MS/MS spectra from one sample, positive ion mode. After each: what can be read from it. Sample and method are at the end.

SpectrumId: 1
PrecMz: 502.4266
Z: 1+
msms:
- [81.0702, 42, "C6H9+"]
- [83.0495, 30, "C5H7O+"]
- [89.0599, 24]
- [93.0702, 50, "C7H9+"]
- [95.0858, 45, "C7H11+"]
- [99.0806, 100, "C6H11O+"]
- [105.0701, 29, "C8H9+"]
- [107.0857, 51, "C8H11+"]
- [109.1014, 46, "C8H13+"]
- [119.0857, 33, "C9H11+"]
- [121.1015, 32, "C9H13+"]
- [131.0858, 20, "C10H11+"]
- [133.1013, 32, "C10H13+"]
- [135.1170, 37, "C10H15+"]
- [145.1016, 29, "C11H13+"]
- [147.1172, 32, "C11H15+"]
- [157.1018, 17, "C12H13+"]
- [159.1170, 31, "C12H15+"]
- [173.1329, 24, "C13H17+"]
- [187.1488, 19, "C14H19+"]
- [195.1229, 19]
- [405.3589, 18]
Assignment: C32H56NO3+; most likely C32H52O3 as [M+NH4]+. No structure assigned. Estimated probability 0.98. RT = 753 s

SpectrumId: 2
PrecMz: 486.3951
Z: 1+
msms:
- [81.0702, 66, "C6H9+"]
- [83.0496, 39, "C5H7O+"]
- [93.0701, 69, "C7H9+"]
- [95.0858, 60, "C7H11+"]
- [99.0806, 51, "C6H11O+"]
- [105.0701, 55, "C8H9+"]
- [107.0858, 81, "C8H11+"]
- [109.1015, 79, "C8H13+"]
- [119.0857, 48, "C9H11+"]
- [121.1015, 48, "C9H13+"]
- [123.1169, 27, "C9H15+"]
- [131.0858, 36, "C10H11+"]
- [133.1013, 54, "C10H13+"]
- [135.1172, 49, "C10H15+"]
- [145.1015, 64, "C11H13+"]
- [147.1171, 74, "C11H15+"]
- [149.0965, 100, "C10H13O+"]
- [159.1174, 43, "C12H15+"]
- [171.1178, 26, "C13H15+"]
- [173.1330, 26, "C13H17+"]
- [175.1490, 26, "C13H19+"]
- [187.1484, 47, "C14H19+"]
Assignment: Ion formula C31H52NO3+; adduct and structure open. Likely class: Prenol lipids. Estimated probability 0.97. RT = 728 s

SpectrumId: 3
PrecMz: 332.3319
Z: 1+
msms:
- [91.0544, 6, "C7H7+"]
- [119.0858, 100, "C9H11+"]
- [212.2376, 13, "C14H30N+"]
- [214.2533, 3]
- [332.3318, 50, "C23H42N+ (precursor)"]
Assignment: Ion formula C23H42N+; adduct and structure open. Estimated probability 1.00. RT = 742 s

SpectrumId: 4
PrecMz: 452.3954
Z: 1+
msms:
- [85.1015, 13, "C6H13+"]
- [87.0443, 3]
- [89.0599, 100]
- [107.0707, 4]
- [130.0864, 3]
- [133.0862, 70]
- [151.0968, 7, "C6H15O4+"]
- [177.1125, 12]
- [195.1232, 5, "C8H19O5+"]
- [239.1495, 63, "C10H23O6+"]
- [435.3687, 8, "C24H51O6+ loss of NH3"]
Assignment: C24H54NO6+; most likely C24H50O6 as [M+NH4]+. No structure assigned. Likely class: Organooxygen compounds. Estimated probability 0.96. RT = 752 s.
Candidates for C24H50O6 [M+NH4]+, with the chance of each: CCCCCCCCCCCCCCOCCOCCOCCOCCOCCO: 0.55 | not listed: 0.45

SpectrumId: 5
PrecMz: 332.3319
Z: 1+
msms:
- [91.0544, 6, "C7H7+"]
- [119.0858, 100, "C9H11+"]
- [212.2377, 13, "C14H30N+"]
- [214.2533, 2]
- [332.3319, 51, "C23H42N+ (precursor)"]
Assignment: Ion formula C23H42N+; adduct and structure open. Estimated probability 1.00. RT = 730 s

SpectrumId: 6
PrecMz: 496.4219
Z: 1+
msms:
- [85.1015, 13, "C6H13+"]
- [87.0443, 3]
- [89.0599, 100]
- [107.0705, 2]
- [121.0650, 6, "C8H9O+"]
- [130.0866, 3]
- [133.0862, 62]
- [165.0911, 4, "C10H13O2+"]
- [177.1125, 19]
- [195.1233, 4]
- [227.1281, 10, "C12H19O4+"]
- [239.1496, 5, "C10H23O6+"]
- [283.1757, 39, "C12H27O7+"]
- [479.3955, 7, "C26H55O7+ loss of NH3"]
Assignment: C26H58NO7+; most likely C26H54O7 as [M+NH4]+. No structure assigned. Estimated probability 0.90. RT = 755 s.
Candidates for C26H54O7 [M+NH4]+, with the chance of each: 3,6,9,12,15,18-Hexaoxadotriacontan-1-ol, CCCCCCCCCCCCCCOCCOCCOCCOCCOCCOCCO: 0.30 | CCCCCCCCCCCCC(C)OCCOCCOCCOCCOCCOCCO (in silico): 0.07 | not listed: 0.63

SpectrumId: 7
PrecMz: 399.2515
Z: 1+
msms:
- [83.0858, 29, "C6H11+"]
- [98.9844, 19, "H4O4P+"]
- [101.0963, 38, "C6H13O+ (*CCOCCCC)"]
- [124.9999, 6, "C2H6O4P+"]
- [142.1227, 3]
- [143.0107, 18, "C2H8O5P+"]
- [199.0733, 100, "C6H16O5P+"]
- [225.0892, 3, "C8H18O5P+"]
- [243.0999, 3, "C8H20O6P+"]
- [299.1624, 41, "C12H28O6P+ (*OP(=O)(OCCOCCCC)OCCOCCCC)"]
- [399.2499, 5, "C18H40O7P+ (precursor)"]
Assignment: Level 2: Tri(butoxyethyl)phosphate | C18H39O7P | [M+H]+ | C(CC)COCCOP(=O)(OCCOCCCC)OCCOCCCC. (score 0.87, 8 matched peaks). RT = 750 s

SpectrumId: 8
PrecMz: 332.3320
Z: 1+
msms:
- [91.0544, 6, "C7H7+"]
- [119.0858, 100, "C9H11+"]
- [212.2377, 14, "C14H30N+"]
- [214.2531, 3]
- [332.3320, 50, "C23H42N+ (precursor)"]
Assignment: Ion formula C23H42N+; adduct and structure open. Estimated probability 1.00. RT = 755 s

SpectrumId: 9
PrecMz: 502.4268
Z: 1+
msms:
- [81.0702, 50, "C6H9+"]
- [83.0495, 70, "C5H7O+"]
- [89.0598, 26]
- [93.0701, 63, "C7H9+"]
- [95.0857, 53, "C7H11+"]
- [99.0806, 100, "C6H11O+"]
- [105.0701, 38, "C8H9+"]
- [107.0857, 75, "C8H11+"]
- [109.1015, 75, "C8H13+"]
- [119.0858, 47, "C9H11+"]
- [121.1013, 41, "C9H13+"]
- [133.1014, 35, "C10H13+"]
- [135.1170, 46, "C10H15+"]
- [145.1017, 38, "C11H13+"]
- [147.1171, 46, "C11H15+"]
- [149.0966, 26, "C10H13O+"]
- [157.1016, 29, "C12H13+"]
- [159.1172, 41, "C12H15+"]
- [161.1326, 23, "C12H17+"]
- [171.1171, 23, "C13H15+"]
- [173.1331, 33, "C13H17+"]
- [255.2329, 23, "C16H31O2+"]
Assignment: C32H56NO3+; most likely C32H52O3 as [M+NH4]+. No structure assigned. Estimated probability 0.98. RT = 735 s

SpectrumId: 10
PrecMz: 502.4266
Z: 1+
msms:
- [81.0702, 44, "C6H9+"]
- [83.0494, 53, "C5H7O+"]
- [93.0701, 50, "C7H9+"]
- [95.0857, 43, "C7H11+"]
- [99.0806, 100, "C6H11O+"]
- [105.0701, 27, "C8H9+"]
- [107.0857, 55, "C8H11+"]
- [109.1014, 53, "C8H13+"]
- [119.0858, 35, "C9H11+"]
- [121.1015, 30, "C9H13+"]
- [123.1170, 16, "C9H15+"]
- [133.1014, 31, "C10H13+"]
- [135.1170, 36, "C10H15+"]
- [145.1015, 26, "C11H13+"]
- [147.1171, 33, "C11H15+"]
- [149.0965, 24, "C10H13O+"]
- [157.1016, 17, "C12H13+"]
- [159.1172, 28, "C12H15+"]
- [161.1328, 17, "C12H17+"]
- [173.1328, 23, "C13H17+"]
- [187.1484, 18, "C14H19+"]
- [199.1486, 16, "C15H19+"]
Assignment: Ion formula C32H56NO3+; adduct and structure open. Estimated probability 0.99. RT = 741 s

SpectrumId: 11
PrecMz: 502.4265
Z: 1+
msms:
- [81.0702, 52, "C6H9+"]
- [89.0599, 42]
- [93.0700, 68, "C7H9+"]
- [95.0857, 63, "C7H11+"]
- [99.0806, 78, "C6H11O+"]
- [105.0699, 50, "C8H9+"]
- [107.0857, 90, "C8H11+"]
- [109.1014, 100, "C8H13+"]
- [119.0858, 63, "C9H11+"]
- [121.1013, 63, "C9H13+"]
- [133.0863, 30]
- [133.1013, 52, "C10H13+"]
- [135.1170, 71, "C10H15+"]
- [145.1014, 52, "C11H13+"]
- [147.1171, 63, "C11H15+"]
- [149.0964, 35, "C10H13O+"]
- [157.1012, 31, "C12H13+"]
- [159.1171, 44, "C12H15+"]
- [161.1328, 30, "C12H17+"]
- [171.1173, 29, "C13H15+"]
- [173.1325, 37, "C13H17+"]
- [201.1638, 34, "C15H21+"]
Assignment: C32H56NO3+; most likely C32H52O3 as [M+NH4]+. No structure assigned. Estimated probability 0.97. RT = 726 s

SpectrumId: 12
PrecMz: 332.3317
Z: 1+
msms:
- [91.0543, 7, "C7H7+"]
- [119.0857, 100, "C9H11+"]
- [212.2375, 13, "C14H30N+"]
- [214.2533, 3]
- [332.3316, 53, "C23H42N+ (precursor)"]
Assignment: Ion formula C23H42N+; adduct and structure open. Likely class: Benzene and substituted derivatives. Estimated probability 1.00. RT = 718 s

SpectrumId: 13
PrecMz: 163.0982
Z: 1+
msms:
- [81.0450, 28, "C4H5N2+ loss of C4H6N2"]
- [82.0528, 24]
- [83.0605, 2]
- [95.0605, 13, "C5H7N2+ loss of C3H4N2"]
- [97.0762, 11, "C5H9N2+ loss of C3H2N2"]
- [120.0559, 3]
- [121.0764, 5, "C7H9N2+ loss of CH2N2"]
- [122.0716, 100, "C6H8N3+ loss of C2H3N"]
- [123.0793, 21, "C6H9N3+•"]
- [136.0872, 36, "C7H10N3+ loss of HCN"]
- [140.0822, 11]
- [146.0717, 3]
- [163.0982, 79, "C8H11N4+ (precursor)"]
Assignment: Ion formula C8H11N4+; adduct and structure open. Estimated probability 1.00. RT = 736 s

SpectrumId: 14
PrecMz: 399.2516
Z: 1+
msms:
- [83.0858, 25, "C6H11+"]
- [98.9844, 17, "H4O4P+"]
- [101.0964, 37, "C6H13O+ (*CCOCCCC)"]
- [125.0004, 5, "C2H6O4P+"]
- [142.1229, 3]
- [143.0108, 16, "C2H8O5P+"]
- [199.0734, 100, "C6H16O5P+"]
- [225.0897, 2, "C8H18O5P+"]
- [243.0999, 4, "C8H20O6P+"]
- [299.1626, 36, "C12H28O6P+ (*OP(=O)(OCCOCCCC)OCCOCCCC)"]
- [399.2494, 5, "C18H40O7P+ (precursor)"]
Assignment: Neutral formula C18H39O7P ([M+H]+); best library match Tri(butoxyethyl)phosphate, SMILES CCCCOCCOP(=O)(OCCOCCCC)OCCOCCCC. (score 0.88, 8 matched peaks). RT = 737 s

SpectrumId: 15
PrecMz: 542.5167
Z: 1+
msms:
- [81.0701, 17, "C6H9+"]
- [83.0859, 12, "C6H11+"]
- [85.1015, 4, "C6H13+"]
- [89.0600, 6]
- [93.0702, 4, "C7H9+"]
- [95.0857, 18, "C7H11+"]
- [97.1013, 11, "C7H13+"]
- [109.1015, 12, "C8H13+"]
- [123.1171, 6, "C9H15+"]
- [135.1172, 5, "C10H15+"]
- [219.2117, 4, "C16H27+"]
- [240.2688, 6, "C16H34N+"]
- [252.2691, 25, "C17H34N+"]
- [254.2487, 8, "C16H32NO+"]
- [266.2860, 6]
- [270.2798, 41, "C17H36NO+"]
- [284.2952, 10, "C18H38NO+"]
- [288.2905, 6, "C17H38NO2+"]
- [312.2898, 7, "C19H38NO2+"]
- [506.4939, 27, "C33H64NO2+ loss of 2 H2O"]
- [524.5047, 100, "C33H66NO3+ loss of H2O"]
- [542.5166, 9, "C33H68NO4+ (precursor)"]
Assignment: C33H68NO4+; most likely C33H67NO4 as [M+H]+. No structure assigned. Estimated probability 0.98. RT = 742 s

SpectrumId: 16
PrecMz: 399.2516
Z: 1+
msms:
- [83.0858, 28, "C6H11+"]
- [89.0598, 3]
- [95.0856, 4]
- [98.9844, 17, "H4O4P+"]
- [101.0963, 37, "C6H13O+ (*CCOCCCC)"]
- [125.0002, 6, "C2H6O4P+"]
- [142.1230, 3]
- [143.0108, 17, "C2H8O5P+"]
- [199.0734, 100, "C6H16O5P+"]
- [243.1006, 4]
- [299.1625, 39, "C12H28O6P+ (*OP(=O)(OCCOCCCC)OCCOCCCC)"]
- [381.3150, 3]
- [399.2490, 4, "C18H40O7P+ (precursor)"]
Assignment: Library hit: Tri(butoxyethyl)phosphate; C18H39O7P; [M+H]+; P(=O)(OCCOCCCC)(OCCOCCCC)OCCOCCCC. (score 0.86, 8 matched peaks). RT = 744 s

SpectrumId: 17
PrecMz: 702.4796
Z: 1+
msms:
- [89.0599, 23]
- [91.0576, 35]
- [107.0857, 40, "C8H11+"]
- [123.0806, 13, "C8H11O+"]
- [125.0599, 25, "C7H9O2+"]
- [125.0963, 100, "C8H13O+"]
- [133.0864, 14]
- [149.0963, 36, "C10H13O+"]
- [189.1278, 17, "C13H17O+"]
- [223.0638, 14, "C14H9NO2+•"]
- [261.1855, 26, "C17H25O2+"]
- [279.1959, 25, "C17H27O3+"]
- [285.0102, 21]
- [299.0624, 25]
- [319.2279, 19, "C20H31O3+"]
- [355.0703, 28]
- [359.0301, 21]
- [421.2949, 18, "C25H41O5+"]
- [443.3164, 16]
- [461.3266, 63]
- [522.5251, 43]
- [631.4206, 31, "C37H59O8+ loss of H9NO3"]
Assignment: Ion formula C37H68NO11+; adduct and structure open. Likely class: Fatty Acyls. Estimated probability 1.00. RT = 716 s

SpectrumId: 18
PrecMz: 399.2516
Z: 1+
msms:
- [81.0702, 2]
- [83.0858, 28, "C6H11+"]
- [89.0599, 2]
- [95.0857, 3]
- [98.9844, 18, "H4O4P+"]
- [101.0963, 39, "C6H13O+ (*CCOCCCC)"]
- [125.0000, 6, "C2H6O4P+"]
- [142.1229, 3]
- [143.0107, 19, "C2H8O5P+"]
- [199.0733, 100, "C6H16O5P+"]
- [243.1000, 4, "C8H20O6P+"]
- [299.1626, 39, "C12H28O6P+ (*OP(=O)(OCCOCCCC)OCCOCCCC)"]
- [399.2491, 4, "C18H40O7P+ (precursor)"]
Assignment: C18H39O7P, seen as [M+H]+. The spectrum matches Tri(butoxyethyl)phosphate, CCCCOCCOP(=O)(OCCOCCCC)OCCOCCCC (MSI level 2). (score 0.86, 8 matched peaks). RT = 731 s

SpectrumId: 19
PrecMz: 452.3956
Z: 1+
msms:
- [85.1014, 13, "C6H13+"]
- [87.0444, 2]
- [89.0599, 100]
- [95.0858, 2]
- [107.0704, 4, "C4H11O3+"]
- [130.0866, 3]
- [133.0861, 72]
- [151.0966, 6, "C6H15O4+"]
- [177.1124, 12]
- [195.1228, 5, "C8H19O5+"]
- [233.1898, 2]
- [239.1493, 61, "C10H23O6+"]
- [435.3694, 6, "C24H51O6+ loss of NH3"]
Assignment: C24H54NO6+; most likely C24H50O6 as [M+NH4]+. No structure assigned. Estimated probability 0.96. RT = 745 s.
Candidates for C24H50O6 [M+NH4]+, with the chance of each: CCCCCCCCCCCCCCOCCOCCOCCOCCOCCO: 0.55 | not listed: 0.45

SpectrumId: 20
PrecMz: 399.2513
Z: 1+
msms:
- [81.0701, 3]
- [83.0858, 27, "C6H11+"]
- [89.0600, 3]
- [93.0701, 2]
- [95.0858, 3]
- [98.9843, 18, "H4O4P+"]
- [101.0963, 38, "C6H13O+"]
- [107.0857, 3]
- [109.1011, 4]
- [124.9999, 5, "C2H6O4P+"]
- [142.1226, 3]
- [143.0107, 16, "C2H8O5P+"]
- [145.1012, 2]
- [199.0732, 100, "C6H16O5P+"]
- [243.0998, 3, "C8H20O6P+"]
- [299.1623, 38, "C12H28O6P+"]
- [381.3174, 2]
- [399.2472, 5, "C18H40O7P+ (precursor)"]
Assignment: Level 3: C18H39O7P | [M+H]+ | Tri(butoxyethyl)phosphate or isomer | O(CCOCCCC)P(=O)(OCCOCCCC)OCCOCCCC. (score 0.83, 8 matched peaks). RT = 719 s

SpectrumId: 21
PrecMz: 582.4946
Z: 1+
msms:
- [81.0702, 2]
- [83.0858, 7, "C6H11+"]
- [85.1014, 100, "C6H13+"]
- [95.0858, 2]
- [97.1013, 4, "C7H13+"]
- [99.0806, 3]
- [99.1170, 11, "C7H15+"]
- [101.0963, 7, "C6H13O+"]
- [111.1169, 4]
- [115.0755, 3]
- [117.0912, 40, "C6H13O2+"]
- [139.1484, 2]
- [141.1640, 14, "C10H21+"]
- [175.1333, 8, "C9H19O3+"]
- [199.2058, 10, "C13H27O+"]
- [233.1747, 4, "C12H25O4+"]
- [255.2321, 3]
- [257.2480, 13, "C16H33O2+"]
- [283.2614, 2]
- [447.3500, 2]
- [564.5353, 2]
- [565.4719, 2]
Assignment: C31H68NO8+; most likely C31H64O8 as [M+NH4]+. No structure assigned. Estimated probability 0.94. RT = 718 s.
Candidates for C31H64O8 [M+NH4]+, with the chance of each: CCCCCCCCCCOCC(C)OCC(C)OCC(C)OCC(C)OCC(C)OCC(C)OCC(C)O (in silico): 0.19 | not listed: 0.81

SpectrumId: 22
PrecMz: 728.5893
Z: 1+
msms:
- [81.0703, 8, "C6H9+"]
- [83.0859, 13, "C6H11+"]
- [85.1017, 6, "C6H13+"]
- [93.0701, 4, "C7H9+"]
- [95.0857, 7, "C7H11+"]
- [97.1015, 23, "C7H13+"]
- [99.0808, 10, "C6H11O+"]
- [101.0964, 23, "C6H13O+"]
- [107.0856, 4, "C8H11+"]
- [109.1015, 5, "C8H13+"]
- [111.1172, 11, "C8H15+"]
- [113.1328, 34, "C8H17+"]
- [115.0757, 10, "C6H11O2+"]
- [117.0913, 100, "C6H13O2+"]
- [119.0861, 5, "C9H11+"]
- [121.1018, 5, "C9H13+"]
- [159.1388, 7, "C9H19O2+"]
- [171.1749, 20, "C11H23O+"]
- [175.1338, 14, "C9H19O3+"]
- [229.2166, 21, "C14H29O2+"]
- [233.1748, 13, "C12H25O4+"]
- [287.2591, 4, "C17H35O3+"]
Assignment: C38H82NO11+; most likely C38H78O11 as [M+NH4]+. No structure assigned. Estimated probability 0.94. RT = 729 s.
Candidates for C38H78O11 [M+NH4]+, with the chance of each: CCCCCCCCOC(C)COC(C)COC(C)COC(C)COC(C)COC(C)COC(C)COC(C)COC(C)COC(C)CO: 0.15 | CCCCCCCCOCC(C)OCC(C)OCC(C)OCC(C)OCC(C)OCC(C)OCC(C)OCC(C)OCC(C)OCC(C)O (in silico): 0.12 | not listed: 0.73

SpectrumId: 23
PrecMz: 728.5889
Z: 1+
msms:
- [83.0859, 17, "C6H11+"]
- [85.1015, 11, "C6H13+"]
- [89.0600, 11]
- [95.0858, 4, "C7H11+"]
- [97.1014, 27, "C7H13+"]
- [99.0807, 7, "C6H11O+"]
- [101.0963, 25, "C6H13O+"]
- [109.1014, 6, "C8H13+"]
- [111.1169, 13, "C8H15+"]
- [113.1326, 37, "C8H17+"]
- [115.0756, 15, "C6H11O2+"]
- [117.0912, 100, "C6H13O2+"]
- [133.1017, 5, "C10H13+"]
- [153.1642, 5, "C11H21+"]
- [159.1384, 8, "C9H19O2+"]
- [171.1745, 19, "C11H23O+"]
- [175.1332, 16, "C9H19O3+"]
- [229.2166, 18, "C14H29O2+"]
- [233.1743, 12, "C12H25O4+"]
- [287.2580, 6, "C17H35O3+"]
- [447.3500, 5]
- [728.5853, 5, "C38H82NO11+ (precursor)"]
Assignment: C38H82NO11+; most likely C38H78O11 as [M+NH4]+. No structure assigned. Likely class: Organooxygen compounds. Estimated probability 0.94. RT = 717 s.
Candidates for C38H78O11 [M+NH4]+, with the chance of each: CCCCCCCCOC(C)COC(C)COC(C)COC(C)COC(C)COC(C)COC(C)COC(C)COC(C)COC(C)CO: 0.15 | CCCCCCCCOCC(C)OCC(C)OCC(C)OCC(C)OCC(C)OCC(C)OCC(C)OCC(C)OCC(C)OCC(C)O (in silico): 0.12 | not listed: 0.73

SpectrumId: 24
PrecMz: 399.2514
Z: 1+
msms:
- [81.0700, 2]
- [83.0858, 29, "C6H11+"]
- [95.0857, 3]
- [98.9843, 17, "H4O4P+"]
- [101.0963, 39, "C6H13O+"]
- [109.1014, 2]
- [125.0001, 6, "C2H6O4P+"]
- [142.1229, 3]
- [143.0107, 16, "C2H8O5P+"]
- [199.0732, 100, "C6H16O5P+"]
- [225.0890, 2, "C8H18O5P+"]
- [243.0994, 2, "C8H20O6P+"]
- [299.1623, 36, "C12H28O6P+"]
- [399.2506, 6, "C18H40O7P+ (precursor)"]
Assignment: [M+H]+ of C18H39O7P. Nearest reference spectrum Tri(butoxyethyl)phosphate, C(CC)COCCOP(=O)(OCCOCCCC)OCCOCCCC; the fit is partial, so an isomer is as likely. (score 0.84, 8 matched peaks). RT = 725 s

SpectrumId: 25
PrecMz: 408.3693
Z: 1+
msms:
- [85.1014, 16, "C6H13+"]
- [89.0599, 93]
- [97.1014, 2]
- [107.0704, 8, "C4H11O3+"]
- [130.0863, 2]
- [133.0862, 53]
- [151.0968, 9, "C6H15O4+"]
- [177.1127, 10]
- [195.1230, 100, "C8H19O5+"]
- [391.3419, 9, "C22H47O5+ loss of NH3"]
Assignment: C22H50NO5+; most likely C22H46O5 as [M+NH4]+. No structure assigned. Estimated probability 0.92. RT = 750 s.
Candidates for C22H46O5 [M+NH4]+, with the chance of each: 2-[2-[2-(2-tetradecoxyethoxy)ethoxy]ethoxy]ethanol, CCCCCCCCCCCCCCOCCOCCOCCOCCO: 0.61 | not listed: 0.39

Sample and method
Source given for the study: environmental samples
Acquired on: Q Exactive
Study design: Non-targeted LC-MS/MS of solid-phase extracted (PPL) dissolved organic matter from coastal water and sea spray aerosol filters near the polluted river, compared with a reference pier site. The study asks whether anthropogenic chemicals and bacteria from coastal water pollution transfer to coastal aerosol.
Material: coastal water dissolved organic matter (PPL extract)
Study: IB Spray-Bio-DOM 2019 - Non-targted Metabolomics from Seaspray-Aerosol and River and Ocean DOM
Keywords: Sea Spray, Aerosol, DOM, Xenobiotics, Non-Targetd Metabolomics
